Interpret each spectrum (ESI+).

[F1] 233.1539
m/z = 233.1533, int = 100, label = precursor / m/z = 215.1430, int = 37, label = C15H19O+ loss of H2O / m/z = 197.1324, int = 16, label = C15H17+ loss of 2 H2O / m/z = 191.1431, int = 19, label = C13H19O+ loss of C2H2O / m/z = 187.1481, int = 20, label = C14H19+ loss of CH2O2 / m/z = 175.1117, int = 72, label = C12H15O+ loss of C3H6O / m/z = 173.1326, int = 33, label = C13H17+ loss of C2H4O2 / m/z = 173.0962, int = 18, label = C12H13O+ loss of C3H8O /
m/z = 159.1168, int = 17 / m/z = 157.1013, int = 18, label = C12H13+ loss of C3H8O2 / m/z = 149.0961, int = 11, label = C10H13O+ loss of C5H8O / m/z = 147.1168, int = 16 / m/z = 145.1013, int = 25 / m/z = 135.0805, int = 19, label = C9H11O+ loss of C6H10O / m/z = 133.1012, int = 16 / m/z = 131.0855, int = 19 /
m/z = 119.0855, int = 15, label = C9H11+ loss of C6H10O2 / m/z = 109.0648, int = 12, label = C7H9O+ loss of C8H12O / m/z = 107.0855, int = 14, label = C8H11+ loss of C7H10O2 / m/z = 105.0699, int = 21, label = C8H9+ loss of C7H12O2 / m/z = 93.0699, int = 13, label = C7H9+ loss of C8H12O2 / m/z = 81.0701, int = 13, label = C6H9+ loss of C9H12O2
ID: Composition C15H21O2+; not identified further. Confidence 1.00. Elutes at 3.2 min.

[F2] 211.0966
m/z = 211.0965, int = 19, label = precursor / m/z = 193.1210, int = 2 / m/z = 193.0859, int = 17, label = C11H13O3+ loss of H2O / m/z = 165.0911, int = 53, label = C10H13O2+ loss of CH2O2 / m/z = 153.0909, int = 2 / m/z = 151.1118, int = 2 / m/z = 147.0804, int = 9, label = C10H11O+ loss of CH2O2 + H2O / m/z = 137.0962, int = 2, label = C9H13O+ loss of C2H2O3 /
m/z = 133.1010, int = 2 / m/z = 125.0961, int = 2, label = C8H13O+ loss of C3H2O3 / m/z = 123.0804, int = 2, label = C8H11O+ loss of C3H4O3 / m/z = 121.1011, int = 20 / m/z = 119.0856, int = 100, label = C9H11+ loss of C2H4O4 / m/z = 109.0649, int = 2, label = C7H9O+ loss of C4H6O3 / m/z = 107.0856, int = 3, label = C8H11+ loss of C3H4O4 / m/z = 105.0700, int = 3, label = C8H9+ loss of C3H6O4 /
m/z = 99.0442, int = 2 / m/z = 95.0856, int = 2, label = C7H11+ loss of C4H4O4 / m/z = 95.0493, int = 2 / m/z = 93.0699, int = 3, label = C7H9+ loss of C4H6O4 / m/z = 91.0542, int = 2, label = C7H7+ loss of C4H8O4 / m/z = 81.0700, int = 2, label = C6H9+ loss of C5H6O4
ID: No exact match. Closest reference: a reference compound, CC(C(=O)O)=C1CCC2(C)CCC(O)C(C)C2C1=O ([M+H]+ 267.1591), shifted by -56.0626 (-C4H8). So [M+H]+ of C11H14O4. The formula is firmer than the structure. Elutes at 3.1 min.

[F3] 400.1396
m/z = 400.1408, int = 17, label = precursor / m/z = 382.2242, int = 2 / m/z = 382.1289, int = 5, label = C21H20NO6+ loss of H2O / m/z = 364.1184, int = 8, label = C21H18NO5+ loss of 2 H2O / m/z = 336.1228, int = 3 / m/z = 332.0925, int = 2 / m/z = 304.0964, int = 3 / m/z = 277.1101, int = 2 /
m/z = 276.1023, int = 4, label = C18H14NO2+ loss of C3H8O5 / m/z = 272.0696, int = 2 / m/z = 202.0499, int = 100, label = C11H8NO3+ loss of C10H14O4 / m/z = 188.0708, int = 12, label = C11H10NO2+ / m/z = 176.0709, int = 7, label = C10H10NO2+ / m/z = 175.0632, int = 5 / m/z = 147.0443, int = 3 / m/z = 144.1019, int = 2 /
m/z = 119.0495, int = 3 / m/z = 109.0649, int = 2 / m/z = 95.0492, int = 2 / m/z = 86.0966, int = 3 / m/z = 86.0602, int = 3 / m/z = 70.0655, int = 4, label = C4H8N+
ID: Tentative composition C21H22NO7+. Confidence 0.78. Elutes at 2.8 min.

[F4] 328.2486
m/z = 328.2487, int = 100, label = precursor / m/z = 311.2228, int = 5, label = C18H31O4+ loss of NH3 / m/z = 310.2378, int = 41, label = C18H32NO3+ loss of H2O / m/z = 292.2270, int = 15, label = C18H30NO2+ loss of 2 H2O / m/z = 283.0601, int = 9 / m/z = 270.2065, int = 9, label = C15H28NO3+ loss of C3H6O / m/z = 252.1959, int = 6, label = C15H26NO2+ loss of C3H8O2 / m/z = 213.0658, int = 36 /
m/z = 185.0710, int = 25 / m/z = 182.1177, int = 7, label = C10H16NO2+ loss of C8H18O2 / m/z = 133.1014, int = 4 / m/z = 128.0706, int = 6, label = C6H10NO2+ / m/z = 121.1011, int = 4 / m/z = 119.0857, int = 4, label = C9H11+ / m/z = 107.0855, int = 4, label = C8H11+ / m/z = 95.0856, int = 8, label = C7H11+ /
m/z = 93.0700, int = 5, label = C7H9+ / m/z = 86.0965, int = 6, label = C5H12N+ / m/z = 86.0602, int = 5, label = C4H8NO+ / m/z = 81.0702, int = 8, label = C6H9+ / m/z = 67.0546, int = 5, label = C5H7+ / m/z = 60.0448, int = 5, label = C2H6NO+
ID: Composition C18H34NO4+; not identified further. Confidence 0.97. Elutes at 3.2 min.

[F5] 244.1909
m/z = 244.1910, int = 11, label = precursor / m/z = 216.0657, int = 2 / m/z = 200.1645, int = 3 / m/z = 198.1852, int = 100, label = C12H24NO+ loss of CH2O2 / m/z = 180.1747, int = 4, label = C12H22N+ loss of CH2O2 + H2O / m/z = 168.1382, int = 1 / m/z = 130.1226, int = 15, label = C7H16NO+ loss of C6H10O2 / m/z = 95.0854, int = 2 /
m/z = 86.0965, int = 4 / m/z = 70.0653, int = 1 / m/z = 69.0702, int = 6, label = C5H9+ loss of C8H17NO3
ID: Ion C13H26NO3+, likely [M+H]+ of C13H25NO3; structure open. Class: Carboxylic acids and derivatives. Confidence 0.99. Elutes at 3.2 min.

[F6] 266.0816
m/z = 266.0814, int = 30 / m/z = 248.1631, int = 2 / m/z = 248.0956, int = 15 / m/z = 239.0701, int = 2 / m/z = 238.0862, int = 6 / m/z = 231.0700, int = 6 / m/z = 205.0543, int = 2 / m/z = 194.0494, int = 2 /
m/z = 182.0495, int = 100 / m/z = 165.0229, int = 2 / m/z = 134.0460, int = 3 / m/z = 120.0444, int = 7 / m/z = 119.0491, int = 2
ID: Not annotated. Elutes at 3.0 min.

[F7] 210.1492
m/z = 210.1490, int = 100, label = precursor / m/z = 193.1221, int = 3, label = C12H17O2+ loss of NH3 / m/z = 192.1383, int = 64, label = C12H18NO+ loss of H2O / m/z = 175.1118, int = 5, label = C12H15O+ loss of H2O + NH3 / m/z = 174.1274, int = 2 / m/z = 164.1060, int = 3 / m/z = 151.1119, int = 4, label = C10H15O+ loss of C2H5NO / m/z = 150.1276, int = 4, label = C10H16N+ loss of C2H4O2 /
m/z = 140.1071, int = 34, label = C8H14NO+ loss of C4H6O / m/z = 135.0805, int = 12, label = C9H11O+ loss of C3H9NO / m/z = 134.0965, int = 14, label = C9H12N+ loss of C3H8O2 / m/z = 133.1013, int = 13 / m/z = 122.0966, int = 3, label = C8H12N+ loss of C4H8O2 / m/z = 111.0807, int = 2 / m/z = 110.0965, int = 5, label = C7H12N+ loss of C5H8O2 / m/z = 108.0810, int = 4, label = C7H10N+ loss of C5H10O2 /
m/z = 107.0856, int = 2 / m/z = 98.0965, int = 4, label = C6H12N+ loss of C6H8O2 / m/z = 93.0700, int = 8, label = C7H9+ loss of C5H11NO2 / m/z = 82.0653, int = 2 / m/z = 71.0495, int = 6, label = C4H7O+ loss of C8H13NO / m/z = 70.0655, int = 5, label = C4H8N+ loss of C8H12O2
ID: Ion C12H20NO2+, likely [M+H]+ of C12H19NO2; structure open. Confidence 0.94. Elutes at 2.8 min.

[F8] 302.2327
m/z = 302.2328, int = 100, label = precursor / m/z = 284.2221, int = 63, label = C16H30NO3+ loss of H2O / m/z = 266.2115, int = 27, label = C16H28NO2+ loss of 2 H2O / m/z = 249.1849, int = 5, label = C16H25O2+ loss of 2 H2O + NH3 / m/z = 248.2009, int = 6, label = C16H26NO+ loss of 3 H2O / m/z = 135.1168, int = 3 / m/z = 133.1011, int = 3 / m/z = 121.1012, int = 7 /
m/z = 119.0856, int = 3, label = C9H11+ loss of C7H21NO4 / m/z = 109.1012, int = 4, label = C8H13+ loss of C8H19NO4 / m/z = 107.0856, int = 6, label = C8H11+ loss of C8H21NO4 / m/z = 97.1012, int = 4, label = C7H13+ / m/z = 97.0648, int = 4, label = C6H9O+ / m/z = 95.0855, int = 8, label = C7H11+ / m/z = 93.0699, int = 7, label = C7H9+ / m/z = 85.0649, int = 4, label = C5H9O+ /
m/z = 83.0857, int = 8, label = C6H11+ / m/z = 81.0701, int = 10, label = C6H9+ / m/z = 79.0544, int = 5, label = C6H7+ / m/z = 69.0702, int = 6, label = C5H9+ / m/z = 67.0546, int = 6, label = C5H7+ / m/z = 55.0547, int = 4, label = C4H7+
ID: Ion C16H32NO4+, likely [M+H]+ of C16H31NO4; structure open. Confidence 0.81. Elutes at 3.0 min.
Structure candidates for C16H31NO4 [M+H]+, most likely first: CC1NC(CCCCCCCC(O)CC(=O)O)CCC1O (in silico): 0.18 | not listed: 0.82

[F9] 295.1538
m/z = 295.1529, int = 20, label = precursor / m/z = 277.1398, int = 3 / m/z = 209.1170, int = 3 / m/z = 181.1223, int = 100, label = C11H17O2+ loss of C5H6O3 / m/z = 163.1118, int = 4, label = C11H15O+ loss of C5H8O4 / m/z = 149.0961, int = 2 / m/z = 145.1011, int = 4 / m/z = 139.0502, int = 3 /
m/z = 137.0964, int = 3 / m/z = 135.1169, int = 4 / m/z = 135.0806, int = 2 / m/z = 125.0960, int = 4 / m/z = 125.0597, int = 12, label = C7H9O2+ loss of C9H14O3 / m/z = 121.1013, int = 3 / m/z = 111.0804, int = 4 / m/z = 109.0650, int = 3 /
m/z = 107.0856, int = 5, label = C8H11+ loss of C8H12O5 / m/z = 99.0441, int = 4 / m/z = 97.0648, int = 3 / m/z = 95.0856, int = 5, label = C7H11+ / m/z = 93.0699, int = 5, label = C7H9+ / m/z = 81.0700, int = 3
ID: Tentative composition C16H23O5+. Confidence 0.70. Elutes at 3.1 min.

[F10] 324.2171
m/z = 324.2171, int = 100, label = precursor / m/z = 306.2064, int = 30, label = C18H28NO3+ loss of H2O / m/z = 306.1747, int = 2 / m/z = 288.1957, int = 16, label = C18H26NO2+ loss of 2 H2O / m/z = 288.1646, int = 1 / m/z = 279.0770, int = 1 / m/z = 260.2006, int = 1 / m/z = 204.1384, int = 2, label = C13H18NO+ loss of C5H12O3 /
m/z = 149.0959, int = 1 / m/z = 145.1011, int = 1 / m/z = 136.0757, int = 1 / m/z = 125.0963, int = 1 / m/z = 123.0809, int = 1 / m/z = 123.0678, int = 1 / m/z = 121.0648, int = 1 / m/z = 107.0857, int = 1 /
m/z = 95.0856, int = 1 / m/z = 93.0699, int = 1 / m/z = 86.0602, int = 1 / m/z = 82.0653, int = 1 / m/z = 81.0700, int = 1 / m/z = 70.0654, int = 1
ID: Ion C18H30NO4+, likely [M+H]+ of C18H29NO4; structure open. Confidence 0.94. Elutes at 3.1 min.

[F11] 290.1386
m/z = 290.1387, int = 68, label = precursor / m/z = 262.1438, int = 15, label = C15H20NO3+ loss of CO / m/z = 244.1333, int = 31, label = C15H18NO2+ loss of CH2O2 / m/z = 176.1067, int = 3 / m/z = 160.0966, int = 3 / m/z = 142.0863, int = 18, label = C7H12NO2+ loss of C9H8O2 / m/z = 131.0491, int = 100, label = C9H7O+ loss of C7H13NO3 / m/z = 121.0283, int = 1 /
m/z = 114.0913, int = 3 / m/z = 103.0541, int = 3 / m/z = 102.0550, int = 48, label = C4H8NO2+ loss of C12H12O2 / m/z = 72.0811, int = 2 / m/z = 71.0495, int = 1
ID: Composition C16H20NO4+; not identified further. Confidence 0.99. Elutes at 3.1 min.

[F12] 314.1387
m/z = 314.1348, int = 10 / m/z = 296.2211, int = 3 / m/z = 278.2120, int = 4 / m/z = 266.1182, int = 2 / m/z = 167.0898, int = 5 / m/z = 166.0861, int = 8, label = C9H12NO2+ loss of C9H8O2 / m/z = 148.0757, int = 3 / m/z = 136.0757, int = 5, label = C8H10NO+ loss of C10H10O3 /
m/z = 131.0491, int = 29, label = C9H7O+ loss of C9H13NO3 / m/z = 128.0710, int = 3 / m/z = 121.0842, int = 74 / m/z = 120.0808, int = 100, label = C8H10N+ loss of C10H10O4 / m/z = 106.0650, int = 2 / m/z = 103.0543, int = 2 / m/z = 100.0758, int = 4, label = C5H10NO+ / m/z = 95.0858, int = 1 /
m/z = 93.0700, int = 2 / m/z = 86.0966, int = 2 / m/z = 86.0601, int = 4 / m/z = 84.0809, int = 2 / m/z = 81.0701, int = 1 / m/z = 70.0654, int = 3
ID: Ion C18H20NO4+, likely [M+H]+ of C18H19NO4; structure open. Class: Carboxylic acids and derivatives. Confidence 0.91. Elutes at 2.9 min.

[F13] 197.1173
m/z = 197.1164, int = 76, label = precursor / m/z = 182.1089, int = 19 / m/z = 179.1547, int = 20 / m/z = 179.1066, int = 100, label = C11H15O2+ loss of H2O / m/z = 161.0961, int = 30, label = C11H13O+ loss of 2 H2O / m/z = 151.1117, int = 46, label = C10H15O+ loss of CH2O2 / m/z = 137.0960, int = 84, label = C9H13O+ loss of C2H4O2 / m/z = 137.0598, int = 25, label = C8H9O2+ loss of C3H8O /
m/z = 135.1167, int = 20 / m/z = 133.1010, int = 41 / m/z = 123.0804, int = 20, label = C8H11O+ loss of C3H6O2 / m/z = 119.0855, int = 21 / m/z = 113.0596, int = 84, label = C6H9O2+ loss of C5H8O / m/z = 109.1013, int = 34, label = C8H13+ loss of C3H4O3 / m/z = 109.0648, int = 30, label = C7H9O+ loss of C4H8O2 / m/z = 107.0856, int = 30, label = C8H11+ loss of C3H6O3 /
m/z = 95.0491, int = 22, label = C6H7O+ loss of C5H10O2 / m/z = 93.0699, int = 27, label = C7H9+ loss of C4H8O3 / m/z = 83.0493, int = 38, label = C5H7O+ loss of C6H10O2 / m/z = 81.0700, int = 30, label = C6H9+ loss of C5H8O3 / m/z = 71.0494, int = 23, label = C4H7O+ loss of C7H10O2 / m/z = 69.0338, int = 30, label = C4H5O+ loss of C7H12O2
ID: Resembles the [M+H-H2O]+ spectrum of 3-hydroxy-4-decenoic acid (CCCCCC=CC(O)CC(=O)O, m/z 169.1223); the precursor differs by +CO. Ion formula C11H17O3+. The scaffold is a hypothesis. Elutes at 3.0 min.

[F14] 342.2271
m/z = 342.2272, int = 100, label = precursor / m/z = 324.2180, int = 60, label = C18H30NO4+ loss of H2O / m/z = 306.2072, int = 27, label = C18H28NO3+ loss of 2 H2O / m/z = 288.1952, int = 10, label = C18H26NO2+ loss of 3 H2O / m/z = 193.1228, int = 14, label = C12H17O2+ loss of C6H15NO3 / m/z = 156.1020, int = 15, label = C8H14NO2+ loss of C10H18O3 / m/z = 149.0964, int = 9, label = C10H13O+ loss of C8H19NO4 / m/z = 142.0863, int = 11, label = C7H12NO2+ /
m/z = 138.0912, int = 9, label = C8H12NO+ / m/z = 133.1015, int = 8 / m/z = 125.0961, int = 9, label = C8H13O+ / m/z = 123.0806, int = 8, label = C8H11O+ / m/z = 119.0856, int = 9, label = C9H11+ / m/z = 109.1013, int = 9, label = C8H13+ / m/z = 107.0855, int = 10, label = C8H11+ / m/z = 100.0757, int = 11, label = C5H10NO+ /
m/z = 95.0857, int = 12, label = C7H11+ / m/z = 86.0965, int = 17, label = C5H12N+ / m/z = 86.0602, int = 16, label = C4H8NO+ / m/z = 82.0654, int = 8, label = C5H8N+ / m/z = 70.0655, int = 22, label = C4H8N+ / m/z = 60.0449, int = 11, label = C2H6NO+
ID: Tentative composition C18H32NO5+. Confidence 0.89. Elutes at 3.0 min.

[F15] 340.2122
m/z = 340.2130, int = 100, label = precursor / m/z = 322.2347, int = 3 / m/z = 322.2018, int = 46, label = C18H28NO4+ loss of H2O / m/z = 322.0720, int = 2 / m/z = 304.1908, int = 47, label = C18H26NO3+ loss of 2 H2O / m/z = 286.1801, int = 6, label = C18H24NO2+ loss of 3 H2O / m/z = 276.1957, int = 4, label = C17H26NO2+ loss of CH2O2 + H2O / m/z = 264.1602, int = 2, label = C15H22NO3+ loss of C3H8O2 /
m/z = 179.1071, int = 2, label = C11H15O2+ loss of C7H15NO3 / m/z = 166.0859, int = 5, label = C9H12NO2+ loss of C9H18O3 / m/z = 150.0914, int = 11, label = C9H12NO+ loss of C9H18O4 / m/z = 149.0964, int = 2 / m/z = 138.0912, int = 4, label = C8H12NO+ / m/z = 137.0837, int = 3 / m/z = 136.0756, int = 5, label = C8H10NO+ / m/z = 109.1012, int = 2, label = C8H13+ /
m/z = 95.0854, int = 2, label = C7H11+ / m/z = 95.0493, int = 2, label = C6H7O+ / m/z = 93.0700, int = 2, label = C7H9+ / m/z = 86.0604, int = 3, label = C4H8NO+ / m/z = 81.0700, int = 2, label = C6H9+ / m/z = 70.0654, int = 3, label = C4H8N+
ID: Ion C18H30NO5+, likely [M+H]+ of C18H29NO5; structure open. Confidence 0.91. Elutes at 3.0 min.

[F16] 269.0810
m/z = 269.0807, int = 9, label = precursor / m/z = 251.0703, int = 5, label = C16H11O3+ loss of H2O / m/z = 241.0860, int = 12, label = C15H13O3+ loss of CO / m/z = 233.0598, int = 2 / m/z = 226.0624, int = 3 / m/z = 223.0754, int = 10, label = C15H11O2+ loss of CH2O2 / m/z = 199.0753, int = 8 / m/z = 195.0807, int = 1 /
m/z = 175.0390, int = 26, label = C10H7O3+ loss of C6H6O / m/z = 149.0597, int = 1, label = C9H9O2+ loss of C7H4O2 / m/z = 147.0440, int = 26, label = C9H7O2+ loss of C7H6O2 / m/z = 131.0492, int = 2, label = C9H7O+ loss of C7H6O3 / m/z = 125.0961, int = 4 / m/z = 121.0284, int = 100, label = C7H5O2+ loss of C9H8O2 / m/z = 119.0492, int = 4, label = C8H7O+ loss of C8H6O3 / m/z = 103.0543, int = 1, label = C8H7+ loss of C8H6O4 /
m/z = 91.0542, int = 1, label = C7H7+ loss of C9H6O4
ID: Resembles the [M+H]+ spectrum of 2-Hydroxychalcone (O=C(C=Cc1ccccc1O)c1ccccc1, m/z 225.0910); the precursor differs by +CO2. Formula C16H12O4, [M+H]+. Suggests a carboxyl group added. The scaffold is a hypothesis. Elutes at 3.2 min.

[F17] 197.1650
m/z = 197.1648, int = 35, label = precursor / m/z = 179.1544, int = 100, label = C11H19N2+ loss of H2O / m/z = 179.1069, int = 12 / m/z = 161.0961, int = 6 / m/z = 151.1120, int = 4, label = C10H15O+ loss of CH6N2 / m/z = 137.0962, int = 5, label = C9H13O+ loss of C2H8N2 / m/z = 137.0599, int = 3 / m/z = 135.1169, int = 6 /
m/z = 133.1012, int = 11 / m/z = 119.0858, int = 2 / m/z = 113.0596, int = 3 / m/z = 109.1013, int = 3 / m/z = 109.0649, int = 3 / m/z = 107.0856, int = 20, label = C8H11+ loss of C3H10N2O / m/z = 105.0699, int = 3 / m/z = 97.0648, int = 2 /
m/z = 96.0682, int = 2 / m/z = 95.0855, int = 2 / m/z = 95.0604, int = 36, label = C5H7N2+ loss of C6H14O / m/z = 93.0700, int = 3 / m/z = 91.0544, int = 2 / m/z = 81.0701, int = 2
ID: Composition C11H21N2O+; not identified further. Confidence 1.00. Elutes at 2.8 min.

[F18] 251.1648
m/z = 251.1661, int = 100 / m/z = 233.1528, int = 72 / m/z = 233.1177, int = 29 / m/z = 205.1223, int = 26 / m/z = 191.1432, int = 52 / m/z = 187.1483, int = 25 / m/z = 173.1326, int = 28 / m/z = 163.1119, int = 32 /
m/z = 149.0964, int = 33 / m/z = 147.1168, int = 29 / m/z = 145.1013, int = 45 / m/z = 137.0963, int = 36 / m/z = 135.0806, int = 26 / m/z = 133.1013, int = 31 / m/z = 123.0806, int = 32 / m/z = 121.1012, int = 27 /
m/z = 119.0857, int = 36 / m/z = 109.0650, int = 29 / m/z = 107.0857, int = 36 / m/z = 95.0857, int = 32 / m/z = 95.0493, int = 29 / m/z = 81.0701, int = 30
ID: Unassigned. Elutes at 2.8 min.

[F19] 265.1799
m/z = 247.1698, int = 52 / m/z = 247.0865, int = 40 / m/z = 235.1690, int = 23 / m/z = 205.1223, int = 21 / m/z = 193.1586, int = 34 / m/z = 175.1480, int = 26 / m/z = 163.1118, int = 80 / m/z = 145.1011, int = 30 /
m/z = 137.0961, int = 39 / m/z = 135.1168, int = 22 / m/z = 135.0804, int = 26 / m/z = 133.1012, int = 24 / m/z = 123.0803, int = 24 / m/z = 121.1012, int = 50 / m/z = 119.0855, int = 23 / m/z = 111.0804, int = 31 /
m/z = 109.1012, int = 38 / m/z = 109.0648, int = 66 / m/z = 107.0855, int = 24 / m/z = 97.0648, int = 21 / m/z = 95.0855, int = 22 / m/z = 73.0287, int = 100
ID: Unassigned. Elutes at 3.1 min.

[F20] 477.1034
m/z = 441.0827, int = 10, label = C22H17O10+ loss of 2 H2O / m/z = 423.0712, int = 12, label = C22H15O9+ loss of 3 H2O / m/z = 411.0722, int = 10, label = C21H15O9+ loss of CH6O3 / m/z = 405.0609, int = 32, label = C22H13O8+ loss of H8O4 / m/z = 393.0601, int = 19, label = C21H13O8+ loss of CH8O4 / m/z = 387.0511, int = 6 / m/z = 381.0614, int = 15, label = C20H13O8+ loss of C2H8O4 / m/z = 377.0645, int = 5, label = C21H13O7+ loss of CH8O5 /
m/z = 375.0502, int = 17, label = C21H11O7+ loss of CH10O5 / m/z = 363.0503, int = 54, label = C20H11O7+ loss of C2H10O5 / m/z = 357.0601, int = 10, label = C18H13O8+ loss of C4H8O4 / m/z = 349.0715, int = 13, label = C20H13O6+ loss of C2H8O6 / m/z = 339.0502, int = 71, label = C18H11O7+ loss of C4H10O5 / m/z = 335.0552, int = 19, label = C19H11O6+ loss of C3H10O6 / m/z = 327.0502, int = 58, label = C17H11O7+ loss of C5H10O5 / m/z = 321.0397, int = 2 /
m/z = 309.0396, int = 100, label = C17H9O6+ loss of C5H12O6 / m/z = 287.0189, int = 2 / m/z = 249.0381, int = 2 / m/z = 116.0705, int = 2 / m/z = 86.0965, int = 3 / m/z = 70.0654, int = 3
ID: Ion C22H21O12+, likely [M+H]+ of C22H20O12; structure open. Class: Anthracenes. Confidence 0.95. Elutes at 2.8 min.
Structure candidates for C22H20O12 [M+H]+, most likely first: Cc1c(C(=O)O)c(O)cc2c1C(=O)c1c(cc(O)c(C3OC(CO)C(O)C(O)C3O)c1O)C2=O: 0.30 | not listed: 0.70

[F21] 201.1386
m/z = 201.1384, int = 100, label = precursor / m/z = 183.1169, int = 3 / m/z = 173.1325, int = 5 / m/z = 173.0957, int = 2 / m/z = 159.1168, int = 11 / m/z = 159.0808, int = 2 / m/z = 158.0839, int = 4, label = C10H10N2+• / m/z = 157.1010, int = 2, label = C12H13+ loss of CH4N2 /
m/z = 155.0857, int = 1, label = C12H11+ loss of CH6N2 / m/z = 145.1011, int = 10 / m/z = 145.0760, int = 2, label = C9H9N2+ loss of C4H8 / m/z = 143.0857, int = 2, label = C11H11+ loss of C2H6N2 / m/z = 131.0854, int = 5 / m/z = 119.0857, int = 2, label = C9H11+ loss of C4H6N2 / m/z = 118.0651, int = 6, label = C8H8N+ loss of C5H9N / m/z = 117.0698, int = 2, label = C9H9+ loss of C4H8N2 /
m/z = 107.0856, int = 2, label = C8H11+ loss of C5H6N2 / m/z = 105.0700, int = 3, label = C8H9+ loss of C5H8N2 / m/z = 95.0856, int = 2, label = C7H11+ loss of C6H6N2 / m/z = 93.0699, int = 2, label = C7H9+ loss of C6H8N2 / m/z = 86.0966, int = 2, label = C5H12N+ loss of C8H5N / m/z = 81.0699, int = 1, label = C6H9+ loss of C7H8N2
ID: Ion C13H17N2+, likely [M+H]+ of C13H16N2; structure open. Confidence 0.92. Elutes at 3.2 min.
Structure candidates for C13H16N2 [M+H]+, most likely first: 2-(2-methylpropyl)-5-phenyl-1H-imidazole, CC(C)Cc1ncc(-c2ccccc2)[nH]1: 0.09 | 2-butyl-5-phenyl-1H-imidazole, CCCCc1ncc(-c2ccccc2)[nH]1: 0.07 | not listed: 0.84

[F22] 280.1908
m/z = 280.1907, int = 100, label = precursor / m/z = 262.1800, int = 28, label = C16H24NO2+ loss of H2O / m/z = 262.1460, int = 3 / m/z = 244.1696, int = 18, label = C16H22NO+ loss of 2 H2O / m/z = 244.1326, int = 1 / m/z = 236.1266, int = 2 / m/z = 234.1493, int = 1, label = C14H20NO2+ loss of C2H6O / m/z = 216.1748, int = 2, label = C15H22N+ loss of CH2O2 + H2O /
m/z = 145.1009, int = 1 / m/z = 138.0552, int = 1, label = C7H8NO2+ loss of C9H18O / m/z = 133.1012, int = 1 / m/z = 121.0841, int = 2 / m/z = 120.0811, int = 4, label = C8H10N+ loss of C8H16O3 / m/z = 109.0647, int = 2, label = C7H9O+ loss of C9H17NO2 / m/z = 95.0856, int = 2, label = C7H11+ loss of C9H15NO3 / m/z = 95.0493, int = 1, label = C6H7O+ loss of C10H19NO2 /
m/z = 91.0541, int = 1, label = C7H7+ loss of C9H19NO3 / m/z = 86.0966, int = 2, label = C5H12N+ loss of C11H14O3 / m/z = 85.0285, int = 6, label = C4H5O2+ loss of C12H21NO / m/z = 81.0702, int = 1, label = C6H9+ loss of C10H17NO3 / m/z = 70.0655, int = 1, label = C4H8N+ / m/z = 58.0656, int = 1, label = C3H8N+
ID: Composition C16H26NO3+; not identified further. Confidence 0.98. Elutes at 3.0 min.

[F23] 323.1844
m/z = 323.1851, int = 100, label = precursor / m/z = 305.1756, int = 28, label = C18H25O4+ loss of H2O / m/z = 305.1360, int = 27 / m/z = 287.1613, int = 12 / m/z = 179.1067, int = 13, label = C11H15O2+ loss of C7H12O3 / m/z = 165.0909, int = 11, label = C10H13O2+ loss of C8H14O3 / m/z = 161.0962, int = 13, label = C11H13O+ loss of C7H14O4 / m/z = 149.0964, int = 13, label = C10H13O+ loss of C8H14O4 /
m/z = 135.0804, int = 10, label = C9H11O+ loss of C9H16O4 / m/z = 133.1013, int = 10 / m/z = 123.0803, int = 13, label = C8H11O+ / m/z = 119.0854, int = 10, label = C9H11+ / m/z = 111.0806, int = 21, label = C7H11O+ / m/z = 109.0648, int = 16, label = C7H9O+ / m/z = 107.0855, int = 16, label = C8H11+ / m/z = 105.0697, int = 11, label = C8H9+ /
m/z = 99.0441, int = 16, label = C5H7O2+ / m/z = 97.0648, int = 15, label = C6H9O+ / m/z = 95.0857, int = 12, label = C7H11+ / m/z = 95.0492, int = 15, label = C6H7O+ / m/z = 93.0701, int = 11, label = C7H9+ / m/z = 81.0700, int = 11, label = C6H9+
ID: Composition C18H27O5+; not identified further. Confidence 0.98. Elutes at 3.0 min.

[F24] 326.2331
m/z = 326.2330, int = 100, label = precursor / m/z = 308.2220, int = 42, label = C18H30NO3+ loss of H2O / m/z = 308.1905, int = 2 / m/z = 298.2131, int = 3 / m/z = 290.2109, int = 11, label = C18H28NO2+ loss of 2 H2O / m/z = 280.1912, int = 2, label = C16H26NO3+ loss of C2H6O / m/z = 268.1901, int = 2, label = C15H26NO3+ loss of C3H6O / m/z = 250.1802, int = 2, label = C15H24NO2+ loss of C3H8O2 /
m/z = 154.1225, int = 3, label = C9H16NO+ loss of C9H16O3 / m/z = 143.1068, int = 2, label = C8H15O2+ loss of C10H17NO2 / m/z = 139.1226, int = 2 / m/z = 138.1273, int = 2, label = C9H16N+ loss of C9H16O4 / m/z = 136.1120, int = 3, label = C9H14N+ loss of C9H18O4 / m/z = 136.0870, int = 4 / m/z = 125.0961, int = 3, label = C8H13O+ / m/z = 123.0803, int = 2, label = C8H11O+ /
m/z = 107.0856, int = 2, label = C8H11+ / m/z = 100.1122, int = 2, label = C6H14N+ / m/z = 95.0858, int = 2 / m/z = 94.0653, int = 2, label = C6H8N+ / m/z = 86.0966, int = 2, label = C5H12N+ / m/z = 80.0497, int = 4, label = C5H6N+
ID: Composition C18H32NO4+; not identified further. Confidence 0.99. Elutes at 3.0 min.

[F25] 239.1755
m/z = 239.1757, int = 100, label = precursor / m/z = 221.1654, int = 38, label = C13H21N2O+ loss of H2O / m/z = 221.1177, int = 5 / m/z = 193.1207, int = 3 / m/z = 179.1065, int = 3, label = C11H15O2+ loss of C2H8N2 / m/z = 175.1117, int = 3, label = C12H15O+ loss of CH8N2O / m/z = 161.0961, int = 2, label = C11H13O+ loss of C2H10N2O / m/z = 135.0799, int = 2, label = C9H11O+ loss of C4H12N2O /
m/z = 133.1012, int = 4 / m/z = 125.0598, int = 2, label = C7H9O2+ loss of C6H14N2 / m/z = 123.0804, int = 3, label = C8H11O+ loss of C5H12N2O / m/z = 119.0859, int = 2, label = C9H11+ loss of C4H12N2O2 / m/z = 111.0806, int = 5, label = C7H11O+ loss of C6H12N2O / m/z = 109.0651, int = 3, label = C7H9O+ loss of C6H14N2O / m/z = 107.0857, int = 2, label = C8H11+ loss of C5H12N2O2 / m/z = 99.0440, int = 2, label = C5H7O2+ loss of C8H16N2 /
m/z = 97.0649, int = 2, label = C6H9O+ loss of C7H14N2O / m/z = 95.0855, int = 3, label = C7H11+ loss of C6H12N2O2 / m/z = 95.0492, int = 4, label = C6H7O+ loss of C7H16N2O / m/z = 93.0699, int = 2, label = C7H9+ loss of C6H14N2O2 / m/z = 85.0650, int = 2, label = C5H9O+ loss of C8H14N2O / m/z = 81.0702, int = 3, label = C6H9+ loss of C7H14N2O2
ID: Composition C13H23N2O2+; not identified further. Confidence 0.99. Elutes at 2.8 min.

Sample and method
Source given for the study: environmental samples
Acquired on: Q Exactive
Method: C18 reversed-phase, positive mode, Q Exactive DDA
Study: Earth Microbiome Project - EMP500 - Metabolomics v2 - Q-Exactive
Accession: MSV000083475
